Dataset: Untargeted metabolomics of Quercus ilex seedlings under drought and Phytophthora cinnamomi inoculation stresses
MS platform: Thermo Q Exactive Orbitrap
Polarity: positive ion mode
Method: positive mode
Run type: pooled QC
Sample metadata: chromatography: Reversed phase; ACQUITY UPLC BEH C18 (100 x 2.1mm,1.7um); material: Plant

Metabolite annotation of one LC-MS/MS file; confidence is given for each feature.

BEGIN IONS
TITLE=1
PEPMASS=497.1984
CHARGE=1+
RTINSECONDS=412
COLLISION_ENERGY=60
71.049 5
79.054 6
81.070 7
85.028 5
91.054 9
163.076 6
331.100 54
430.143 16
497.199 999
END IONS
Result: C22H34NaO11+; most likely C22H34O11 as [M+Na]+. No structure assigned. Confidence 0.97.
Possible structures for C22H34O11 [M+Na]+ (probability): Cc1cc(OC2OC(COC3OC(C)C(O)C(O)C3O)C(O)C(O)C2O)c(C(C)C)cc1O (in silico) 7% | Cc1cc(OC2OC(CO)C(O)C(O)C2OC2OC(C)C(O)C(O)C2O)c(C(C)C)cc1O 5% | other 88%
Peak formulas, by exact mass: m/z 71.049 C4H7O+ | m/z 79.054 C6H7+ | m/z 81.070 C6H9+ | m/z 85.028 C4H5O2+ | m/z 91.054 C7H7+ | m/z 163.076 C10H11O2+ | m/z 331.100 C12H20NaO9+ | m/z 430.143 C17H27NaO11+• | m/z 497.199 C22H34NaO11+ (precursor)

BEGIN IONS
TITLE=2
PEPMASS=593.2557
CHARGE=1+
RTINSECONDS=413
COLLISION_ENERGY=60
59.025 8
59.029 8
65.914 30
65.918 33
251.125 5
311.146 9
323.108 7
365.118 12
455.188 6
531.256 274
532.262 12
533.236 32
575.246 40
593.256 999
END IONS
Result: C28H42NaO12+; most likely C28H42O12 as [M+Na]+. No structure assigned. Confidence 0.98.
Peak formulas, by exact mass: m/z 531.256 C27H40NaO9+ | m/z 533.236 C26H38NaO10+ | m/z 575.246 C28H40NaO11+ | m/z 593.256 C28H42NaO12+ (precursor)

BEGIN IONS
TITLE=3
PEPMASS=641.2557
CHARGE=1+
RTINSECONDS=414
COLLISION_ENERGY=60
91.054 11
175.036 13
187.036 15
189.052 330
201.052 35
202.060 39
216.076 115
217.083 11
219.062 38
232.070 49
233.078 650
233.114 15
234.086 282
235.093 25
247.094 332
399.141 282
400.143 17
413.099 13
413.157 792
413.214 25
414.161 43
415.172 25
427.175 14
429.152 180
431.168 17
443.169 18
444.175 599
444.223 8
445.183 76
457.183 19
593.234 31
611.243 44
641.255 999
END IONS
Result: C32H42NaO12+; most likely C32H42O12 as [M+Na]+. No structure assigned. Likely class: Dibenzylbutane lignans. Confidence 0.99.
Peak formulas, by exact mass: m/z 189.052 C9H10NaO3+ | m/z 201.052 C10H10NaO3+ | m/z 216.076 C11H13NaO3+• | m/z 219.062 C10H12NaO4+ | m/z 233.078 C11H14NaO4+ | m/z 234.086 C11H15NaO4+• | m/z 247.094 C12H16NaO4+ | m/z 399.141 C20H24NaO7+ | m/z 413.157 C21H26NaO7+ | m/z 429.152 C21H26NaO8+ | m/z 444.175 C22H29NaO8+• | m/z 445.183 C22H30NaO8+ | m/z 641.255 C32H42NaO12+ (precursor)

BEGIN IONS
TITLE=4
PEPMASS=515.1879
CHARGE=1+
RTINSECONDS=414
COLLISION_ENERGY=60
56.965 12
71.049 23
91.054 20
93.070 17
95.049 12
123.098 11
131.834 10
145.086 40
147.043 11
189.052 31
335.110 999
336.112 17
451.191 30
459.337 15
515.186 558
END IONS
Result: C25H32NaO10+; most likely C25H32O10 as [M+Na]+. No structure assigned. Confidence 0.96.
Possible structures for C25H32O10 [M+Na]+ (probability): COc1cc(C2Oc3cc(CCCOC4OC(C)C(O)C(O)C4O)ccc3OC2CO)ccc1O 14% | COc1cc(C2Oc3ccc(CCCOC4OC(C)C(O)C(O)C4O)cc3OC2CO)ccc1O 7% | other 79%
Peak formulas, by exact mass: m/z 335.110 C15H20NaO7+ | m/z 515.186 C25H32NaO10+ (precursor)

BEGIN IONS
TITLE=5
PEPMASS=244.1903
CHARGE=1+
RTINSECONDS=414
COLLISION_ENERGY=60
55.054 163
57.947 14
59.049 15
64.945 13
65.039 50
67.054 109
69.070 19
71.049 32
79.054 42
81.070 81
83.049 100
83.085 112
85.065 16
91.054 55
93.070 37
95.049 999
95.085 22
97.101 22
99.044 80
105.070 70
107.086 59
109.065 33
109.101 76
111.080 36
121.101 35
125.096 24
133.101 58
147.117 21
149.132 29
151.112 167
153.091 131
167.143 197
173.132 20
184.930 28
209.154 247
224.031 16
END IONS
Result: C13H26NO3+; most likely C13H22O3 as [M+NH4]+. No structure assigned. Confidence 0.93.
Peak formulas, by exact mass: m/z 55.054 C4H7+ | m/z 65.039 C5H5+ | m/z 67.054 C5H7+ | m/z 79.054 C6H7+ | m/z 81.070 C6H9+ | m/z 83.049 C5H7O+ | m/z 83.085 C6H11+ | m/z 91.054 C7H7+ | m/z 95.049 C6H7O+ | m/z 99.044 C5H7O2+ | m/z 105.070 C8H9+ | m/z 107.086 C8H11+ | m/z 109.101 C8H13+ | m/z 133.101 C10H13+ | m/z 151.112 C10H15O+ | m/z 167.143 C11H19O+ | m/z 209.154 C13H21O2+

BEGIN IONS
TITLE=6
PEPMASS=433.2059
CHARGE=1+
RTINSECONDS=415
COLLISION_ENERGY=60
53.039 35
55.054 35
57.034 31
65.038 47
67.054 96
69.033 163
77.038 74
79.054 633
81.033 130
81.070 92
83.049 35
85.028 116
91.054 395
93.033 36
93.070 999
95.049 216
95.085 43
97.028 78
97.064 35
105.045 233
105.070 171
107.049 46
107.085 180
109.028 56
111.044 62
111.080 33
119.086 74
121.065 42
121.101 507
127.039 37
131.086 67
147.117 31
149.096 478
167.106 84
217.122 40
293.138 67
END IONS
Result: C20H33O10+; most likely C20H32O10 as [M+H]+. No structure assigned. Confidence 0.94.
Possible structures for C20H32O10 [M+H]+ (probability): C=CC(C)(O)CCC=C(C)C(=O)OCC1OC(OC(C)(C)C(=O)O)C(O)C(O)C1O 11% | other 89%
Peak formulas, by exact mass: m/z 65.038 C5H5+ | m/z 67.054 C5H7+ | m/z 69.033 C4H5O+ | m/z 77.038 C6H5+ | m/z 79.054 C6H7+ | m/z 81.033 C5H5O+ | m/z 81.070 C6H9+ | m/z 85.028 C4H5O2+ | m/z 91.054 C7H7+ | m/z 93.070 C7H9+ | m/z 95.049 C6H7O+ | m/z 95.085 C7H11+ | m/z 97.028 C5H5O2+ | m/z 105.070 C8H9+ | m/z 107.085 C8H11+ | m/z 109.028 C6H5O2+ | m/z 111.044 C6H7O2+ | m/z 119.086 C9H11+ | m/z 121.065 C8H9O+ | m/z 121.101 C9H13+ | m/z 131.086 C10H11+ | m/z 149.096 C10H13O+ | m/z 167.106 C10H15O2+ | m/z 217.122 C14H17O2+

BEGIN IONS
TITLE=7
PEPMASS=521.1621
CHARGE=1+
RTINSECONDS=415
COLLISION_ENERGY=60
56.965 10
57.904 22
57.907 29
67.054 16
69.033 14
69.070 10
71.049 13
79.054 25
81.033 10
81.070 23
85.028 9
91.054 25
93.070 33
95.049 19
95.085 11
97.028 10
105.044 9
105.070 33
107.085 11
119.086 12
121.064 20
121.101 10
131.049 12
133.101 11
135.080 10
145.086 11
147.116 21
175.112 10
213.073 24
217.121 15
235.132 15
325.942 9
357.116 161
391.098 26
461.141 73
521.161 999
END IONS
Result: C23H30NaO12+; most likely C23H30O12 as [M+Na]+. No structure assigned. Confidence 0.97.
Peak formulas, by exact mass: m/z 67.054 C5H7+ | m/z 69.033 C4H5O+ | m/z 69.070 C5H9+ | m/z 71.049 C4H7O+ | m/z 79.054 C6H7+ | m/z 81.033 C5H5O+ | m/z 81.070 C6H9+ | m/z 85.028 C4H5O2+ | m/z 91.054 C7H7+ | m/z 93.070 C7H9+ | m/z 95.049 C6H7O+ | m/z 95.085 C7H11+ | m/z 97.028 C5H5O2+ | m/z 105.070 C8H9+ | m/z 107.085 C8H11+ | m/z 119.086 C9H11+ | m/z 121.064 C8H9O+ | m/z 121.101 C9H13+ | m/z 131.049 C9H7O+ | m/z 133.101 C10H13+ | m/z 135.080 C9H11O+ | m/z 145.086 C7H13O3+ | m/z 147.116 C11H15+ | m/z 175.112 C12H15O+ | m/z 213.073 C8H14NaO5+ | m/z 217.121 C14H17O2+ | m/z 357.116 C14H22NaO9+ | m/z 461.141 C21H26NaO10+ | m/z 521.161 C23H30NaO12+ (precursor)

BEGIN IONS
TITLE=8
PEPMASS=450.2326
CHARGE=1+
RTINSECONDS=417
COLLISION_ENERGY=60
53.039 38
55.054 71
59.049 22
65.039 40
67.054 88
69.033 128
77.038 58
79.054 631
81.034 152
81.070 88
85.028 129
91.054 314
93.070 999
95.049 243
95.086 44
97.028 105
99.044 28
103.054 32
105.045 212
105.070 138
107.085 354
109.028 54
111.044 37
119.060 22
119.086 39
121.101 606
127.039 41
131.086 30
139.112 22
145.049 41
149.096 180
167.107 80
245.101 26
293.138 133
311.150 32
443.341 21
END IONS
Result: C20H36NO10+; most likely C20H32O10 as [M+NH4]+. No structure assigned. Confidence 0.99.
Possible structures for C20H32O10 [M+NH4]+ (probability): C=CC(C)(O)CCC=C(C)C(=O)OCC1OC(OC(C)(C)C(=O)O)C(O)C(O)C1O 11% | other 89%
Peak formulas, by exact mass: m/z 55.054 C4H7+ | m/z 65.039 C5H5+ | m/z 67.054 C5H7+ | m/z 69.033 C4H5O+ | m/z 77.038 C6H5+ | m/z 79.054 C6H7+ | m/z 81.034 C5H5O+ | m/z 81.070 C6H9+ | m/z 85.028 C4H5O2+ | m/z 91.054 C7H7+ | m/z 93.070 C7H9+ | m/z 95.049 C6H7O+ | m/z 95.086 C7H11+ | m/z 97.028 C5H5O2+ | m/z 105.070 C8H9+ | m/z 107.085 C8H11+ | m/z 109.028 C6H5O2+ | m/z 121.101 C9H13+ | m/z 127.039 C6H7O3+ | m/z 145.049 C6H9O4+ | m/z 149.096 C10H13O+ | m/z 167.107 C10H15O2+

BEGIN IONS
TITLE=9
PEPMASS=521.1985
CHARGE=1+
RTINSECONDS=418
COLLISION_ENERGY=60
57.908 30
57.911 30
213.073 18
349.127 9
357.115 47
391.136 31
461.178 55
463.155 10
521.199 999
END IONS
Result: C24H34NaO11+; most likely C24H34O11 as [M+Na]+. No structure assigned. Confidence 0.98.
Peak formulas, by exact mass: m/z 213.073 C8H14NaO5+ | m/z 349.127 C18H21O7+ | m/z 357.115 C14H22NaO9+ | m/z 391.136 C18H24NaO8+ | m/z 461.178 C22H30NaO9+ | m/z 521.199 C24H34NaO11+ (precursor)

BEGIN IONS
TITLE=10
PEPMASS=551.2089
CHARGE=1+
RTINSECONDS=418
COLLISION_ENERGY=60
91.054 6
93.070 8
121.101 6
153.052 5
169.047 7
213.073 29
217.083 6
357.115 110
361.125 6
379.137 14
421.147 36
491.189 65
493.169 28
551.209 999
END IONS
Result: C25H36NaO12+; most likely C25H36O12 as [M+Na]+. No structure assigned. Confidence 0.98.
Peak formulas, by exact mass: m/z 91.054 C7H7+ | m/z 93.070 C7H9+ | m/z 121.101 C9H13+ | m/z 153.052 C6H10NaO3+ | m/z 169.047 C6H10NaO4+ | m/z 213.073 C8H14NaO5+ | m/z 217.083 C11H14NaO3+ | m/z 357.115 C14H22NaO9+ | m/z 361.125 C17H22NaO7+ | m/z 379.137 C17H24NaO8+ | m/z 421.147 C19H26NaO9+ | m/z 491.189 C23H32NaO10+ | m/z 551.209 C25H36NaO12+ (precursor)

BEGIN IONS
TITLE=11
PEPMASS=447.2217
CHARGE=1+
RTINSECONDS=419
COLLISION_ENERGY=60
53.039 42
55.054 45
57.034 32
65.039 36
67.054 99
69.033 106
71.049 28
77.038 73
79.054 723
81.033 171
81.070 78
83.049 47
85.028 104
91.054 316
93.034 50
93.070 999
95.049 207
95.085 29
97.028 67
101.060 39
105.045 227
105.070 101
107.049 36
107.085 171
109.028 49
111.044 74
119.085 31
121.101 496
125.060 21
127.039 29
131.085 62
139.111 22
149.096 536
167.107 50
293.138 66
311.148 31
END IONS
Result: C21H35O10+; most likely C21H34O10 as [M+H]+. No structure assigned. Likely class: Saccharolipids. Confidence 0.82.
Peak formulas, by exact mass: m/z 53.039 C4H5+ | m/z 55.054 C4H7+ | m/z 67.054 C5H7+ | m/z 69.033 C4H5O+ | m/z 77.038 C6H5+ | m/z 79.054 C6H7+ | m/z 81.033 C5H5O+ | m/z 81.070 C6H9+ | m/z 83.049 C5H7O+ | m/z 85.028 C4H5O2+ | m/z 91.054 C7H7+ | m/z 93.034 C6H5O+ | m/z 93.070 C7H9+ | m/z 95.049 C6H7O+ | m/z 97.028 C5H5O2+ | m/z 105.070 C8H9+ | m/z 107.085 C8H11+ | m/z 109.028 C6H5O2+ | m/z 111.044 C6H7O2+ | m/z 121.101 C9H13+ | m/z 131.085 C10H11+ | m/z 149.096 C10H13O+ | m/z 167.107 C10H15O2+

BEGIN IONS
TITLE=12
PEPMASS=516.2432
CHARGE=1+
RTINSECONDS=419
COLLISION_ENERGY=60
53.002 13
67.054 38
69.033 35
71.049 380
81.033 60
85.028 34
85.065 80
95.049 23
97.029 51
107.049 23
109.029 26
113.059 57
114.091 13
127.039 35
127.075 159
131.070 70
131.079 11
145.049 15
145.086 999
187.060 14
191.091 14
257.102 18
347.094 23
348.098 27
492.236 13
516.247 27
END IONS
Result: C24H38NO11+; most likely C24H34O11 as [M+NH4]+. No structure assigned. Another ion of the same compound would help confirm this. Confidence 0.87.
Peak formulas, by exact mass: m/z 71.049 C4H7O+ | m/z 81.033 C5H5O+ | m/z 85.065 C5H9O+ | m/z 97.029 C5H5O2+ | m/z 113.059 C6H9O2+ | m/z 127.075 C7H11O2+ | m/z 131.070 C6H11O3+ | m/z 145.086 C7H13O3+ | m/z 516.247 C24H38NO11+ (precursor)

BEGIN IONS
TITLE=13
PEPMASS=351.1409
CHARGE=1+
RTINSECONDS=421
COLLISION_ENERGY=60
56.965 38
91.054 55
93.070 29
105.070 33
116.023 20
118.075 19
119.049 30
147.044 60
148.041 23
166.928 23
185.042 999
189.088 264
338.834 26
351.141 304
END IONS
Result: C16H24NaO7+; most likely C16H24O7 as [M+Na]+. No structure assigned. Confidence 0.96.
Peak formulas, by exact mass: m/z 91.054 C7H7+ | m/z 147.044 C9H7O2+ | m/z 185.042 C6H10NaO5+ | m/z 189.088 C10H14NaO2+ | m/z 351.141 C16H24NaO7+ (precursor)

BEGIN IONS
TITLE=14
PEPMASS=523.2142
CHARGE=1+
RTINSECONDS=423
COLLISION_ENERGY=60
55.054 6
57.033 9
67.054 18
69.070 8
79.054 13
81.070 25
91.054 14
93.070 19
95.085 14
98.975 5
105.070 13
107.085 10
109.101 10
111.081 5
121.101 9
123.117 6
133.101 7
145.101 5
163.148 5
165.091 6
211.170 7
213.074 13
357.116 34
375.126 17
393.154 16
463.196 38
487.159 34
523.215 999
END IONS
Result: C24H36NaO11+; most likely C24H36O11 as [M+Na]+. No structure assigned. Confidence 0.96.
Peak formulas, by exact mass: m/z 55.054 C4H7+ | m/z 57.033 C3H5O+ | m/z 67.054 C5H7+ | m/z 69.070 C5H9+ | m/z 79.054 C6H7+ | m/z 81.070 C6H9+ | m/z 91.054 C7H7+ | m/z 93.070 C7H9+ | m/z 95.085 C7H11+ | m/z 105.070 C8H9+ | m/z 107.085 C8H11+ | m/z 109.101 C8H13+ | m/z 111.081 C7H11O+ | m/z 121.101 C9H13+ | m/z 123.117 C9H15+ | m/z 133.101 C10H13+ | m/z 145.101 C11H13+ | m/z 163.148 C12H19+ | m/z 165.091 C10H13O2+ | m/z 211.170 C13H23O2+ | m/z 213.074 C8H14NaO5+ | m/z 357.116 C14H22NaO9+ | m/z 375.126 C14H24NaO10+ | m/z 393.154 C20H25O8+ | m/z 463.196 C24H31O9+ | m/z 523.215 C24H36NaO11+ (precursor)

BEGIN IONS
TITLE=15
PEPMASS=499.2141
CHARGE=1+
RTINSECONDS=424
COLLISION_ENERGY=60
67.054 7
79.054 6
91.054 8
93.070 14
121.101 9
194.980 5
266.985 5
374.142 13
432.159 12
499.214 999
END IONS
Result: Composition C22H36NaO11+; not identified further. Another ion of the same compound would help confirm this. Confidence 0.96.
Peak formulas, by exact mass: m/z 67.054 C5H7+ | m/z 79.054 C6H7+ | m/z 91.054 C7H7+ | m/z 93.070 C7H9+ | m/z 121.101 C9H13+ | m/z 499.214 C22H36NaO11+ (precursor)

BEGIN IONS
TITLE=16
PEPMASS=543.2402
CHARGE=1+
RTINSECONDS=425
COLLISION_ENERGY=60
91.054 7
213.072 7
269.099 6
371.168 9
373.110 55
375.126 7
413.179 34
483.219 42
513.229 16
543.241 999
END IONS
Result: C24H40NaO12+; most likely C24H40O12 as [M+Na]+. No structure assigned. Confidence 0.97.
Peak formulas, by exact mass: m/z 91.054 C7H7+ | m/z 213.072 C8H14NaO5+ | m/z 269.099 C11H18NaO6+ | m/z 371.168 C16H28NaO8+ | m/z 373.110 C14H22NaO10+ | m/z 375.126 C14H24NaO10+ | m/z 413.179 C18H30NaO9+ | m/z 483.219 C22H36NaO10+ | m/z 513.229 C23H38NaO11+ | m/z 543.241 C24H40NaO12+ (precursor)

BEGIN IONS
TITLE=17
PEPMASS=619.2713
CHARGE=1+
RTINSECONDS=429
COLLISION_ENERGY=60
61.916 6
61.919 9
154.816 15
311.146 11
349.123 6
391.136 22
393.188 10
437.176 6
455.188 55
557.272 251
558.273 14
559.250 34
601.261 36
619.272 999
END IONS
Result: C30H44NaO12+; most likely C30H44O12 as [M+Na]+. No structure assigned. Confidence 0.99.
Peak formulas, by exact mass: m/z 311.146 C14H24NaO6+ | m/z 391.136 C18H24NaO8+ | m/z 455.188 C20H32NaO10+ | m/z 557.272 C29H42NaO9+ | m/z 559.250 C28H40NaO10+ | m/z 601.261 C30H42NaO11+ | m/z 619.272 C30H44NaO12+ (precursor)

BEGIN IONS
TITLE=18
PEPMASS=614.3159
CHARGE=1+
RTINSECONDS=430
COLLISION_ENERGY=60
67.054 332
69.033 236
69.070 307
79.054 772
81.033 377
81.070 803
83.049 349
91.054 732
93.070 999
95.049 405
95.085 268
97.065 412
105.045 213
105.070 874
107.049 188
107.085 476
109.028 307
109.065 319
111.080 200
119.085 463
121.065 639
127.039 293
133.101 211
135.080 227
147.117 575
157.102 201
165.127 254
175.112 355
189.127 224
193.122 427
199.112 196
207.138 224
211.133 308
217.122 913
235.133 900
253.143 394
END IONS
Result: C30H48NO12+; most likely C30H44O12 as [M+NH4]+. No structure assigned. Confidence 0.96.
Peak formulas, by exact mass: m/z 67.054 C5H7+ | m/z 69.033 C4H5O+ | m/z 69.070 C5H9+ | m/z 79.054 C6H7+ | m/z 81.033 C5H5O+ | m/z 81.070 C6H9+ | m/z 83.049 C5H7O+ | m/z 91.054 C7H7+ | m/z 93.070 C7H9+ | m/z 95.049 C6H7O+ | m/z 95.085 C7H11+ | m/z 97.065 C6H9O+ | m/z 105.070 C8H9+ | m/z 107.049 C7H7O+ | m/z 107.085 C8H11+ | m/z 109.028 C6H5O2+ | m/z 109.065 C7H9O+ | m/z 111.080 C7H11O+ | m/z 119.085 C9H11+ | m/z 121.065 C8H9O+ | m/z 127.039 C6H7O3+ | m/z 133.101 C10H13+ | m/z 135.080 C9H11O+ | m/z 147.117 C11H15+ | m/z 157.102 C12H13+ | m/z 165.127 C11H17O+ | m/z 175.112 C12H15O+ | m/z 189.127 C13H17O+ | m/z 193.122 C12H17O2+ | m/z 199.112 C14H15O+ | m/z 207.138 C13H19O2+ | m/z 211.133 C12H19O3+ | m/z 217.122 C14H17O2+ | m/z 235.133 C14H19O3+ | m/z 253.143 C14H21O4+
